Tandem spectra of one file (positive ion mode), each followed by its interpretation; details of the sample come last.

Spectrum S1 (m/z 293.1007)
87.0437 <76>(C4H7O2+) 133.0281 <42>(C8H5O2+) 149.0231 <137>(C8H5O3+) 189.0543 <247>(C11H9O3+) 193.0492 <111>(C10H9O4+) 253.0703 <1000>(C12H13O6+ loss of C3H4) 253.1051 <134> 293.1013 <386>(C15H17O6+ precursor)
Interpretation: Composition C15H17O6+; not identified further. Confidence 0.98. tR 739 s.

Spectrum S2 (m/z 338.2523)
171.1376 <1000>(C10H19O2+) 192.0650 <64> 275.1636 <58> 292.2272 <197> 306.1831 <50> 320.1293 <68> 320.2270 <54> 321.1705 <60>
Interpretation: C16H36NO6+; most likely C16H32O6 as [M+NH4]+. No structure assigned. Confidence 0.96. tR 817 s.
Chance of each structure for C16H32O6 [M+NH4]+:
- 2-[2-[2-(2-hydroxyethoxy)ethoxy]ethoxy]ethyl octanoate, CCCCCCCC(=O)OCCOCCOCCOCCO, p=0.15
- none of these, p=0.85

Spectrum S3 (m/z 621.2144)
59.0489 <41>(C3H7O+) 149.0230 <1000>(C8H5O3+) 171.0437 <53>(C11H7O2+) 189.0542 <157>(C11H9O3+) 193.0491 <454>(C10H9O4+) 233.0805 <49>(C13H13O4+) 241.0316 <67> 255.0853 <59>(C12H15O6+)
269.0653 <180>(C12H13O7+) 295.0803 <384>(C14H15O7+) 295.1166 <245>(C15H19O6+) 309.0961 <208>(C15H17O7+) 309.1320 <263>(C16H21O6+) 339.1060 <47>(C16H19O8+) 341.0646 <487>(C18H13O7+) 355.0804 <56>(C19H15O7+)
385.0908 <960>(C20H17O8+) 403.1010 <189>(C20H19O9+) 429.1170 <255>(C22H21O9+) 443.1328 <106>(C23H23O9+) 505.1291 <41> 545.1667 <50> 621.2086 <134>(C30H37O14+ precursor)
Interpretation: Best ion formula, uncertain: C30H37O14+. Confidence 0.67. tR 825 s.

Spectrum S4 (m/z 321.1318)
69.0696 <165>(C5H9+) 87.0437 <159>(C4H7O2+) 133.0282 <44>(C8H5O2+) 149.0231 <181>(C8H5O3+) 193.0493 <149>(C10H9O4+) 217.0856 <174>(C13H13O3+) 253.0703 <1000>(C12H13O6+ loss of C5H8)
Interpretation: Composition C17H21O6+; not identified further. Confidence 1.00. tR 789 s.

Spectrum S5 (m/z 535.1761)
321.0938 <155>(C14H18NaO7+) 387.1405 <37>(C19H24NaO7+) 419.1667 <488>(C20H28NaO8+) 437.1782 <22> 503.1510 <270>(C23H28NaO11+ loss of CH4O) 535.1768 <1000>(C24H32NaO12+ precursor)
Interpretation: C24H32NaO12+; most likely C24H32O12 as [M+Na]+. No structure assigned. Confidence 0.97. tR 858 s.

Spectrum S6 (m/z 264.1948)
71.0489 <57>(C4H7O+) 93.0696 <44>(C7H9+) 107.0853 <113>(C8H11+) 114.0911 <534>(C6H12NO+) 126.0911 <182>(C7H12NO+) 133.1010 <96>(C10H13+) 151.1116 <180>(C10H15O+) 194.1537 <1000>(C12H20NO+ loss of C4H6O)
246.1848 <53>(C16H24NO+ loss of H2O) 264.1954 <428>(C16H26NO2+ precursor)
Interpretation: Composition C16H26NO2+; not identified further. Confidence 1.00. tR 735 s.

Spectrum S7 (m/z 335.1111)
163.0387 <58>(C9H7O3+) 175.0387 <55>(C10H7O3+) 177.0543 <105>(C10H9O3+) 180.0414 <40> 193.0491 <101>(C10H9O4+) 207.0648 <901>(C11H11O4+) 219.0648 <144>(C12H11O4+) 271.2051 <69>
335.1120 <1000>(C17H19O7+ precursor)
Interpretation: Composition C17H19O7+; not identified further. Confidence 0.99. tR 780 s.

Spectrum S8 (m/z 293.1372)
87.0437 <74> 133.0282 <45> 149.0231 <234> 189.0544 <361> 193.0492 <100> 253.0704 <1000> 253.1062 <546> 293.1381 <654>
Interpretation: No confident match or formula. tR 745 s.

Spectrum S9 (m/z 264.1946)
93.0695 <25>(C7H9+) 96.0804 <14>(C6H10N+) 114.0910 <257>(C6H12NO+) 133.1009 <49>(C10H13+) 151.1115 <116>(C10H15O+) 194.1534 <12>(C12H20NO+ loss of C4H6O) 264.1953 <1000>(C16H26NO2+ precursor)
Interpretation: Composition C16H26NO2+; not identified further. Confidence 1.00. tR 770 s.

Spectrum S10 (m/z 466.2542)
85.1007 <45>(C6H13+) 113.0958 <167>(C7H13O+) 121.1008 <57>(C9H13+) 139.1115 <56>(C9H15O+) 141.1272 <121>(C9H17O+) 155.0097 <46>(C3H8O5P+) 155.1064 <427>(C9H15O2+) 223.2053 <382>(C15H27O+)
233.1893 <49>(C16H25O+) 251.2003 <322>(C16H27O2+) 294.2420 <48>(C18H32NO2+) 325.2368 <1000>(C19H33O4+) 405.2029 <154>(C19H34O7P+ loss of C2H7NO)
Interpretation: Composition C21H41NO8P+; not identified further. Confidence 0.99. tR 782 s.

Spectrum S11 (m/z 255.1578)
109.1008 <47>(C8H13+) 137.0959 <40>(C9H13O+) 139.0752 <65>(C8H11O2+) 149.1321 <46>(C11H17+) 151.1479 <52>(C11H19+) 191.1425 <48>(C13H19O+ loss of CH2O2 + H2O) 193.1586 <49>(C13H21O+ loss of CH2O3) 195.1376 <1000>(C12H19O2+ loss of C2H4O2)
255.1584 <73>(C14H23O4+ precursor)
Interpretation: C14H23O4+; most likely C14H22O4 as [M+H]+. No structure assigned. Confidence 0.90. tR 764 s.

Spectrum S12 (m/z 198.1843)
116.1068 <326>(C6H14NO+ loss of C6H10) 198.1850 <1000>(C12H24NO+ precursor)
Interpretation: C12H24NO+; most likely C12H23NO as [M+H]+. No structure assigned. Confidence 0.99. tR 809 s.
Chance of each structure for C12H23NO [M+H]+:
- N-cyclohexylhexanamide, CCCCCC(=O)NC1CCCCC1, p=0.25
- none of these, p=0.75

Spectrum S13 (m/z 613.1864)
291.0473 <20>(C12H12NaO7+) 361.0876 <10>(C16H18NaO8+) 469.1099 <6> 511.1515 <12> 527.1146 <57>(C24H24NaO12+ loss of C5H10O) 528.1157 <14> 555.1823 <150>(C27H32NaO11+ loss of C2H2O2) 556.1857 <43>
595.1760 <8>(C29H32NaO12+ loss of H2O) 613.1874 <1000>(C29H34NaO13+ precursor)
Interpretation: C29H34NaO13+; most likely C29H34O13 as [M+Na]+. No structure assigned. Confidence 0.95. tR 852 s.

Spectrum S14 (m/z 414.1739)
59.0488 <79>(C3H7O+) 97.0643 <186>(C6H9O+) 115.0749 <1000>(C6H11O2+) 117.0542 <57>(C5H9O3+) 131.0698 <135>(C6H11O3+) 149.0229 <517>(C8H5O3+) 163.0386 <89>(C9H7O3+) 193.0494 <42>(C10H9O4+)
207.0646 <209>(C11H11O4+) 221.0803 <160>(C12H13O4+) 249.0751 <287>(C13H13O5+) 267.0865 <68> 281.1010 <108>(C14H17O6+) 283.0804 <136>(C13H15O7+) 297.0959 <203>(C14H17O7+) 307.1167 <489>(C16H19O6+)
323.1117 <105>(C16H19O7+ loss of C3H9NO2)
Interpretation: C19H28NO9+; most likely C19H24O9 as [M+NH4]+. No structure assigned. Confidence 0.94. tR 753 s.

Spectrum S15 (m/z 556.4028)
57.0333 <45>(C3H5O+) 59.0488 <650>(C3H7O+) 97.0645 <85>(C6H9O+) 99.0801 <59>(C6H11O+) 115.0750 <742>(C6H11O2+) 117.0907 <1000>(C6H13O2+) 175.1325 <254>(C9H19O3+) 193.0486 <61>(C10H9O4+)
233.1739 <55>(C12H25O4+) 323.1476 <49>
Interpretation: C27H58NO10+; most likely C27H54O10 as [M+NH4]+. No structure assigned. Confidence 0.93. tR 860 s.
Chance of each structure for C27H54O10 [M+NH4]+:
- CC(O)COC(C)COC(C)COC(C)COC(C)COC(C)COC(C)COC(C)COCC1CO1 (in silico), p=0.11
- CC(CO)OCC(C)OCC(C)OCC(C)OCC(C)OCC(C)OCC(C)OCC(C)OCC1CO1 (in silico), p=0.03
- none of these, p=0.86

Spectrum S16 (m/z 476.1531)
69.0695 <114>(C5H9+) 149.0231 <937>(C8H5O3+) 207.0284 <247>(C10H7O5+) 217.0852 <154>(C13H13O3+) 235.0960 <850>(C13H15O4+) 253.1060 <46>(C13H17O5+) 293.1014 <541>(C15H17O6+) 383.1118 <886>(C21H19O7+ loss of C2H7NO3)
401.1222 <1000>(C21H21O8+ loss of C2H5NO2)
Interpretation: C23H26NO10+; most likely C23H22O10 as [M+NH4]+. No structure assigned. Confidence 0.82. tR 871 s.

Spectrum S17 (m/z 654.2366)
103.0386 <69>(C4H7O3+) 149.0230 <413>(C8H5O3+) 193.0491 <200>(C10H9O4+) 207.0645 <48>(C11H11O4+) 293.1014 <233>(C15H17O6+) 295.0807 <196>(C14H15O7+) 341.0649 <252>(C18H13O7+) 359.0745 <47>(C18H15O8+)
385.0909 <1000>(C20H17O8+) 403.1015 <193>(C20H19O9+) 429.1170 <896>(C22H21O9+) 473.1434 <64>(C24H25O10+) 487.1224 <102> 531.1483 <806>
Interpretation: C30H40NO15+; most likely C30H36O15 as [M+NH4]+. No structure assigned. Confidence 0.96. tR 855 s.

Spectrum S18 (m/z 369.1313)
121.0279 <23>(C7H5O2+) 137.0595 <13>(C8H9O2+) 151.0387 <65>(C8H7O3+) 217.0856 <13>(C13H13O3+) 221.0953 <19>(C16H13O+) 248.1037 <55>(C14H16O4+•) 249.0906 <91>(C17H13O2+) 266.0937 <13>
275.0697 <23>(C18H11O3+ loss of C3H10O3) 277.0854 <188>(C18H13O3+ loss of C3H8O3) 281.1167 <54>(C18H17O3+ loss of C3H4O3) 294.0884 <23> 296.1038 <96>(C18H16O4+•) 305.0803 <74>(C19H13O4+ loss of C2H8O2) 307.0962 <37>(C19H15O4+ loss of C2H6O2) 308.1031 <24>
309.1115 <89>(C19H17O4+ loss of C2H4O2) 324.0994 <21> 337.1064 <254>(C20H17O5+ loss of CH4O) 339.1218 <50>(C20H19O5+ loss of CH2O) 340.1298 <128>(C20H20O5+•) 341.1378 <48>(C20H21O5+ loss of CO) 354.1090 <32>(C20H18O6+•) 355.1168 <16>(C20H19O6+ loss of CH2)
369.1325 <1000>(C21H21O6+ precursor)
Interpretation: C21H21O6+; most likely C21H20O6 as [M+H]+. No structure assigned. Confidence 0.97. tR 873 s.

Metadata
Source given for the study: environmental samples
Acquired on: LTQ Orbitrap Elite
Extract: solid phase extraction, PPL 200 mg
Material: bulk seawater dissolved organic matter
Study: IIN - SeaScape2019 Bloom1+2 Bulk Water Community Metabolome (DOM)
